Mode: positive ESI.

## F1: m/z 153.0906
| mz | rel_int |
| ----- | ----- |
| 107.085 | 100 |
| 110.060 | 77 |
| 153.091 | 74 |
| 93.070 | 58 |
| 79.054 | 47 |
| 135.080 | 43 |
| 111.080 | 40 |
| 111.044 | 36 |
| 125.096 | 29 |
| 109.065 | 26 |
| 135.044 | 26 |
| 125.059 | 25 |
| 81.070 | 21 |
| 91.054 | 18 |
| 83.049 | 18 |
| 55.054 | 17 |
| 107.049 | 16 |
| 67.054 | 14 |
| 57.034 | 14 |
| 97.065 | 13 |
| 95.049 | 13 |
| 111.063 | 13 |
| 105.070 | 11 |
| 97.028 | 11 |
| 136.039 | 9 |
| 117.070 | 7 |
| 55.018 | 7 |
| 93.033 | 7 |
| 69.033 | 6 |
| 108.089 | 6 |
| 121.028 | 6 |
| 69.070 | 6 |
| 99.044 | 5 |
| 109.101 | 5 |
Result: Ion formula C9H13O2+; adduct and structure open. Observed at 170 s.
Fragment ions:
- 153.091 precursor
- 135.080 C9H11O+
- 125.096 C8H13O+
- 125.059 C7H9O2+
- 117.070 C9H9+
- 111.080 C7H11O+
- 111.044 C6H7O2+
- 109.101 C8H13+
- 109.065 C7H9O+
- 107.085 C8H11+
- 107.049 C7H7O+
- 105.070 C8H9+
- 99.044 C5H7O2+
- 97.065 C6H9O+
- 97.028 C5H5O2+
- 95.049 C6H7O+
- 93.070 C7H9+
- 93.033 C6H5O+
- 91.054 C7H7+
- 83.049 C5H7O+
- 81.070 C6H9+
- 79.054 C6H7+
- 69.070 C5H9+
- 69.033 C4H5O+
- 67.054 C5H7+
- 57.034 C3H5O+
- 55.054 C4H7+
- 55.018 C3H3O+

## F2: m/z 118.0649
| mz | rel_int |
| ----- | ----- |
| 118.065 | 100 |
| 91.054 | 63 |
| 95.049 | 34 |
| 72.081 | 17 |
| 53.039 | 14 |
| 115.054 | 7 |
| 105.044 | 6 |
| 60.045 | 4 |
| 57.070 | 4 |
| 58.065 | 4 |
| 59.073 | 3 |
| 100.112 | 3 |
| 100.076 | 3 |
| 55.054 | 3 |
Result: Ion formula C8H8N+; adduct and structure open. Observed at 180 s.
Fragment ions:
- 118.065 precursor
- 91.054 C7H7+
- 53.039 C4H5+

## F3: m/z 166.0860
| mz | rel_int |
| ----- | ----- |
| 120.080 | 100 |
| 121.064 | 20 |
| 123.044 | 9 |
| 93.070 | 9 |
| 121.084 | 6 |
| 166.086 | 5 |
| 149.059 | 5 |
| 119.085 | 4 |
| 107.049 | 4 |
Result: Ion formula C9H12NO2+; adduct and structure open. Possibly formed in the source. Observed at 171 s.
Fragment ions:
- 166.086 precursor
- 149.059 C9H9O2+
- 123.044 C7H7O2+
- 121.064 C8H9O+
- 120.080 C8H10N+
- 107.049 C7H7O+
- 93.070 C7H9+

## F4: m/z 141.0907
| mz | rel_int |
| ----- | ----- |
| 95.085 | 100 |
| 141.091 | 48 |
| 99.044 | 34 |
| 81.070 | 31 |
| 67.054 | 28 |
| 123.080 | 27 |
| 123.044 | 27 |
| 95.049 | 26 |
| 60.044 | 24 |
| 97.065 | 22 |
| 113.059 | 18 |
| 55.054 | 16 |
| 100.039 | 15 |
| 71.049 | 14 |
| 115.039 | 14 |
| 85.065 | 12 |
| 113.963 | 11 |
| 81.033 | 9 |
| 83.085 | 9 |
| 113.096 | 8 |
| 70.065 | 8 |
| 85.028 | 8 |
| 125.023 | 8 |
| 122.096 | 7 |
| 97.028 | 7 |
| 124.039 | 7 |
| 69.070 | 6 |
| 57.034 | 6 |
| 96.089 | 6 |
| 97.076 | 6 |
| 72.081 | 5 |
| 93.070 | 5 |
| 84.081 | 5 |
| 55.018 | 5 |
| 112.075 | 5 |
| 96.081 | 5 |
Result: Ion formula C8H13O2+; adduct and structure open. Observed at 191 s.
Fragment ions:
- 141.091 precursor
- 123.080 C8H11O+
- 113.096 C7H13O+
- 113.059 C6H9O2+
- 99.044 C5H7O2+
- 97.065 C6H9O+
- 97.028 C5H5O2+
- 95.085 C7H11+
- 95.049 C6H7O+
- 93.070 C7H9+
- 85.065 C5H9O+
- 85.028 C4H5O2+
- 83.085 C6H11+
- 81.070 C6H9+
- 81.033 C5H5O+
- 71.049 C4H7O+
- 69.070 C5H9+
- 67.054 C5H7+
- 57.034 C3H5O+
- 55.054 C4H7+
- 55.018 C3H3O+

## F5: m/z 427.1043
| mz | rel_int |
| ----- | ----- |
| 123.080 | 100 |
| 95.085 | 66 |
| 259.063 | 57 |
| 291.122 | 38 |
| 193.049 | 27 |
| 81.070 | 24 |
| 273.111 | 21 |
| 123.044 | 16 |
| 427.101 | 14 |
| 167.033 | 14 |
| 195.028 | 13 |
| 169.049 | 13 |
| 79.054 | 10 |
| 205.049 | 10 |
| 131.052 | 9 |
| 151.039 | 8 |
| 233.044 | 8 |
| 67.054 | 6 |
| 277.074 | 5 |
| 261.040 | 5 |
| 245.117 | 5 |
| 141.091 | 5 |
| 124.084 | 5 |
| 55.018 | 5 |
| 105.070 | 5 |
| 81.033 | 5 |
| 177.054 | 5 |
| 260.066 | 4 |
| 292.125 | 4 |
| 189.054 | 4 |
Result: Likely formula C19H22O9S ([M+H]+, ion C19H23O9S+). Likely class: Macrolides and analogues. Observed at 183 s.
Possible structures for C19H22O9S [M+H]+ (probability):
- CC1CCCC(S(=O)CC(=O)C(=O)O)CC(=O)c2c(O)cc(O)cc2CC(=O)O1 (in silico) 0.07
- Cyclosulfoxicurvularin, CC1CCCC2C(C(=O)c3c(O)cc(O)cc3CC(=O)O1)C(O)(C(=O)O)C[S+]2[O-] 0.05
- something else 0.88
Fragment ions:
- 427.101 precursor
- 291.122 C16H19O5+
- 277.074 C11H17O6S+
- 273.111 C16H17O4+
- 261.040 C13H9O6+
- 259.063 C11H15O5S+
- 245.117 C15H17O3+
- 233.044 C12H9O5+
- 205.049 C11H9O4+
- 195.028 C9H7O5+
- 193.049 C10H9O4+
- 189.054 C11H9O3+
- 177.054 C10H9O3+
- 169.049 C8H9O4+
- 167.033 C8H7O4+
- 151.039 C8H7O3+
- 141.091 C8H13O2+
- 131.052 C6H11OS+
- 123.080 C8H11O+
- 123.044 C7H7O2+
- 105.070 C8H9+
- 95.085 C7H11+
- 81.070 C6H9+
- 81.033 C5H5O+
- 79.054 C6H7+
- 67.054 C5H7+
- 55.018 C3H3O+

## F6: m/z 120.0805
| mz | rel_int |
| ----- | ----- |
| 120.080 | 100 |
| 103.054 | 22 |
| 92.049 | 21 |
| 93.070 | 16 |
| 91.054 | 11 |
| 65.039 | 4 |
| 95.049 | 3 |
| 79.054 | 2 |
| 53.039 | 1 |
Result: Ion formula C8H10N+; adduct and structure open. Observed at 171 s.
Fragment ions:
- 120.080 precursor
- 103.054 C8H7+
- 93.070 C7H9+
- 92.049 C6H6N+
- 91.054 C7H7+
- 79.054 C6H7+
- 65.039 C5H5+
- 53.039 C4H5+

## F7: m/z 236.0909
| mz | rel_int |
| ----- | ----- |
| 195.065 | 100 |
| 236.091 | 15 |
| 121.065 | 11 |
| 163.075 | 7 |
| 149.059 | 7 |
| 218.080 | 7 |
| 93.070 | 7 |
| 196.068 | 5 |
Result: Ion formula probably C12H14NO4+. Observed at 169 s.
Fragment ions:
- 236.091 precursor
- 218.080 C12H12NO3+
- 195.065 C10H11O4+
- 163.075 C10H11O2+
- 149.059 C9H9O2+
- 121.065 C8H9O+
- 93.070 C7H9+

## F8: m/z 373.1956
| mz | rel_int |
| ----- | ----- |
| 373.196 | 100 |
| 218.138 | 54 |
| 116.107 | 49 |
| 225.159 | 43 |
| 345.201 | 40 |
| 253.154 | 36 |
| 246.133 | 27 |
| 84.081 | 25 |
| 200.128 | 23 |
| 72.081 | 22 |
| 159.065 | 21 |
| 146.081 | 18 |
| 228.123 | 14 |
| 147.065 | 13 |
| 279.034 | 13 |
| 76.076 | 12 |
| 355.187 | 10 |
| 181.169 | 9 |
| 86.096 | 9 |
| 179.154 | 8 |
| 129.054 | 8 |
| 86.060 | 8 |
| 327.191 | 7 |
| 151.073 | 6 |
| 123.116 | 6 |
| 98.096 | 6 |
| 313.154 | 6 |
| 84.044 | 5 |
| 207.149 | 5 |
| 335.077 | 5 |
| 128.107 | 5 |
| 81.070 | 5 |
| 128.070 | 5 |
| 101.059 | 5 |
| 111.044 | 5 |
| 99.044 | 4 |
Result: Likely formula C17H28N2O7 ([M+H]+, ion C17H29N2O7+). Observed at 187 s.
Fragment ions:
- 373.196 precursor
- 345.201 C16H29N2O6+
- 327.191 C16H27N2O5+
- 253.154 C13H21N2O3+
- 246.133 C11H20NO5+
- 228.123 C11H18NO4+
- 225.159 C12H21N2O2+
- 218.138 C10H20NO4+
- 207.149 C12H19N2O+
- 200.128 C10H18NO3+
- 181.169 C11H21N2+
- 179.154 C11H19N2+
- 159.065 C7H11O4+
- 147.065 C6H11O4+
- 146.081 C6H12NO3+
- 129.054 C6H9O3+
- 128.107 C7H14NO+
- 128.070 C6H10NO2+
- 123.116 C9H15+
- 116.107 C6H14NO+
- 111.044 C6H7O2+
- 101.059 C5H9O2+
- 99.044 C5H7O2+
- 98.096 C6H12N+
- 86.096 C5H12N+
- 86.060 C4H8NO+
- 84.081 C5H10N+
- 84.044 C4H6NO+
- 81.070 C6H9+
- 76.076 C3H10NO+
- 72.081 C4H10N+

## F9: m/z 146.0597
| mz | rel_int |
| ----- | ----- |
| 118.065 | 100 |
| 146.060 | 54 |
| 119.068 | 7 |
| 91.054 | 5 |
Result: Ion formula C9H8NO+; adduct and structure open. Observed at 188 s.
Fragment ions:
- 146.060 precursor
- 118.065 C8H8N+
- 91.054 C7H7+

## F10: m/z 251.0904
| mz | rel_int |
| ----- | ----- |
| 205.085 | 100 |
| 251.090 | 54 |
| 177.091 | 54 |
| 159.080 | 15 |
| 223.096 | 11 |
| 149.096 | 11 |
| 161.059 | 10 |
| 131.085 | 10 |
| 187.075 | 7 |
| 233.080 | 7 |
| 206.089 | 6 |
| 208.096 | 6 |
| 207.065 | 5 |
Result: Likely formula C13H14O5 ([M+H]+, ion C13H15O5+). Observed at 183 s.
Fragment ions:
- 251.090 precursor
- 233.080 C13H13O4+
- 223.096 C12H15O4+
- 207.065 C11H11O4+
- 205.085 C12H13O3+
- 187.075 C12H11O2+
- 177.091 C11H13O2+
- 161.059 C10H9O2+
- 159.080 C11H11O+
- 149.096 C10H13O+
- 131.085 C10H11+

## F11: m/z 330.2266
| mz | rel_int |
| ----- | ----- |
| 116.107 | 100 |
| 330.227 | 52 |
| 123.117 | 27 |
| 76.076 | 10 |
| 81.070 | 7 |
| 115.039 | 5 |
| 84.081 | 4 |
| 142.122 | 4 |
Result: Likely formula C17H31NO5 ([M+H]+, ion C17H32NO5+). Likely class: Fatty Acyls. Observed at 164 s.
Possible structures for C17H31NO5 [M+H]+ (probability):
- COCCN1C(C)(C)CC(OC(=O)CCCC(=O)O)CC1(C)C (in silico) 0.09
- COCCN1C(C)(C)CC(OC(=O)CCC(=O)OC)CC1(C)C (in silico) 0.06
- something else 0.85
Fragment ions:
- 330.227 precursor
- 142.122 C8H16NO+
- 123.117 C9H15+
- 116.107 C6H14NO+
- 115.039 C5H7O3+
- 84.081 C5H10N+
- 81.070 C6H9+
- 76.076 C3H10NO+

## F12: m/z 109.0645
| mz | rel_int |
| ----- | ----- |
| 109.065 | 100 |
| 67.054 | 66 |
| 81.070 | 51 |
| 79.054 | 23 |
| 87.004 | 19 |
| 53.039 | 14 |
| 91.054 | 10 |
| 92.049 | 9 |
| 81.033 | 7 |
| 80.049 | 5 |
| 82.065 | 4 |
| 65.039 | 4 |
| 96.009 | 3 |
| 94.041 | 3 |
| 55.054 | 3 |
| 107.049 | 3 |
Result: Ion formula C7H9O+; adduct and structure open. Observed at 177 s.
Fragment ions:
- 109.065 precursor
- 91.054 C7H7+
- 81.070 C6H9+
- 81.033 C5H5O+
- 79.054 C6H7+
- 67.054 C5H7+
- 65.039 C5H5+
- 55.054 C4H7+
- 53.039 C4H5+

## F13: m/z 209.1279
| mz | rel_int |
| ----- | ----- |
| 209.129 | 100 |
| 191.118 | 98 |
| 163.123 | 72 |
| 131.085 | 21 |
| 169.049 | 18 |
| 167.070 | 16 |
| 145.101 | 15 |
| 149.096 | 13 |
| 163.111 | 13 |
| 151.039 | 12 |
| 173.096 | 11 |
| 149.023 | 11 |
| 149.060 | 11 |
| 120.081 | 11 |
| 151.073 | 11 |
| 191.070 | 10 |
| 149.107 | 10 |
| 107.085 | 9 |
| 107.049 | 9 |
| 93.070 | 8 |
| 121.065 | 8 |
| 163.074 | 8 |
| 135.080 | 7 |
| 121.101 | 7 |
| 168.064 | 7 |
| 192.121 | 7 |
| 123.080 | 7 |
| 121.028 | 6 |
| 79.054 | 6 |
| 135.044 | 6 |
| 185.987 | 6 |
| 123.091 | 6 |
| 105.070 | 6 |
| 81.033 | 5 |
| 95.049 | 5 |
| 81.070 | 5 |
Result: Ion formula C11H17N2O2+; adduct and structure open. Observed at 185 s.
Fragment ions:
- 209.129 precursor
- 191.118 C11H15N2O+
- 163.123 C10H15N2+
- 163.074 C10H11O2+
- 149.107 C9H13N2+
- 149.096 C10H13O+
- 149.060 C9H9O2+
- 135.080 C9H11O+
- 135.044 C8H7O2+
- 131.085 C10H11+
- 123.091 C7H11N2+
- 123.080 C8H11O+
- 121.065 C8H9O+
- 121.028 C7H5O2+
- 120.081 C8H10N+
- 107.085 C8H11+
- 107.049 C7H7O+
- 105.070 C8H9+
- 95.049 C6H7O+
- 93.070 C7H9+
- 81.070 C6H9+
- 81.033 C5H5O+
- 79.054 C6H7+

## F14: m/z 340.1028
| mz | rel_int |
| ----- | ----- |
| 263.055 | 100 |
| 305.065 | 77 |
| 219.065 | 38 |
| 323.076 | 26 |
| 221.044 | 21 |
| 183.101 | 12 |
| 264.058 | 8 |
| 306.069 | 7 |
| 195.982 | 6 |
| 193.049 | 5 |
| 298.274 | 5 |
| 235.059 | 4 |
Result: Likely formula C15H14O8 ([M+NH4]+, ion C15H18NO8+). Observed at 179 s.
Fragment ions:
- 323.076 C15H15O8+
- 305.065 C15H13O7+
- 263.055 C13H11O6+
- 235.059 C12H11O5+
- 221.044 C11H9O5+
- 219.065 C12H11O4+
- 193.049 C10H9O4+
- 183.101 C10H15O3+

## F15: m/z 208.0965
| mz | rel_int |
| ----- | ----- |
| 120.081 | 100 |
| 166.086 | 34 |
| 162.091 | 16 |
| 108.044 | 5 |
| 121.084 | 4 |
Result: C11H13NO3, seen as [M+H]+. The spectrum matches N-acetylphenylalanine, CC(=O)NC(Cc1ccccc1)C(=O)O (MSI level 2). Belongs to Carboxylic acids and derivatives. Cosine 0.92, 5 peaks. Observed at 174 s.
Fragment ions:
- 166.086 C9H12NO2+
- 162.091 C10H12NO+
- 120.081 C8H10N+ phenylalanine immonium

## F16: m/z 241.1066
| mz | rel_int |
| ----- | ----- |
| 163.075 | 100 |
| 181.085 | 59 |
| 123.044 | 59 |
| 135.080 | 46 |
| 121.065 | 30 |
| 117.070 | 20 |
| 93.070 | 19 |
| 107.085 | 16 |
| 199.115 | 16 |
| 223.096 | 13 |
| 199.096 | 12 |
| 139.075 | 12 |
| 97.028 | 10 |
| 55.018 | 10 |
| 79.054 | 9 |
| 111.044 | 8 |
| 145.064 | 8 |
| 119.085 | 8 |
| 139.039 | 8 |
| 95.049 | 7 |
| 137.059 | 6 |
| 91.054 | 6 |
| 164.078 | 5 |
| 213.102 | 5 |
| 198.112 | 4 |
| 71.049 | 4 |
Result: Likely formula C12H16O5 ([M+H]+, ion C12H17O5+). Observed at 179 s.
Fragment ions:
- 223.096 C12H15O4+
- 199.096 C10H15O4+
- 181.085 C10H13O3+
- 163.075 C10H11O2+
- 145.064 C10H9O+
- 139.075 C8H11O2+
- 139.039 C7H7O3+
- 137.059 C8H9O2+
- 135.080 C9H11O+
- 123.044 C7H7O2+
- 121.065 C8H9O+
- 119.085 C9H11+
- 117.070 C9H9+
- 111.044 C6H7O2+
- 107.085 C8H11+
- 97.028 C5H5O2+
- 95.049 C6H7O+
- 93.070 C7H9+
- 91.054 C7H7+
- 79.054 C6H7+
- 71.049 C4H7O+
- 55.018 C3H3O+

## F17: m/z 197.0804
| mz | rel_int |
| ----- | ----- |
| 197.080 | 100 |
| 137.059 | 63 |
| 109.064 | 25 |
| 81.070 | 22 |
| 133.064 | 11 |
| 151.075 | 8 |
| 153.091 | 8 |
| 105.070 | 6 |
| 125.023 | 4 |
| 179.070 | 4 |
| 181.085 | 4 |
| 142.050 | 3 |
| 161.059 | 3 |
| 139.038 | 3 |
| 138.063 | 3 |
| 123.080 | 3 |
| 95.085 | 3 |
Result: Level 3: related to the [M+H]+ ion of Terrein, CCCC1CC(=O)C(=O)C1=O, with +C2H2O (+42.0106 Da). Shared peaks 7, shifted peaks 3. Ion C10H13O4+, neutral C10H12O4. The scaffold is a hypothesis. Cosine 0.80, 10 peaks. Observed at 188 s.
Fragment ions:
- 197.080 precursor
- 179.070 C10H11O3+
- 161.059 C10H9O2+
- 151.075 C9H11O2+
- 137.059 C8H9O2+
- 133.064 C9H9O+
- 123.080 C8H11O+
- 109.064 C7H9O+
- 81.070 C6H9+

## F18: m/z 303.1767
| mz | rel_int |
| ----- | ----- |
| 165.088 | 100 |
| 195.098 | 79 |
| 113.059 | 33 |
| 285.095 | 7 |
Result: Ion formula C11H23N6O4+; adduct and structure open. Observed at 184 s.
Fragment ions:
- 165.088 C6H9N6+
- 113.059 C6H9O2+

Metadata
Species: Alternaria
Acquired on: Q Exactive
Study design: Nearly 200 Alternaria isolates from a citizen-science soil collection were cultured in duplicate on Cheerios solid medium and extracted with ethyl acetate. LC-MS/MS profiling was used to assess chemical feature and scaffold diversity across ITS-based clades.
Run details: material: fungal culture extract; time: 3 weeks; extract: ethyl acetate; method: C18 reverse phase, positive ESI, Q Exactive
Study: Chemical and Genetic Fungal Diversity
Tags: LCMS, ALTERNARIA
Repository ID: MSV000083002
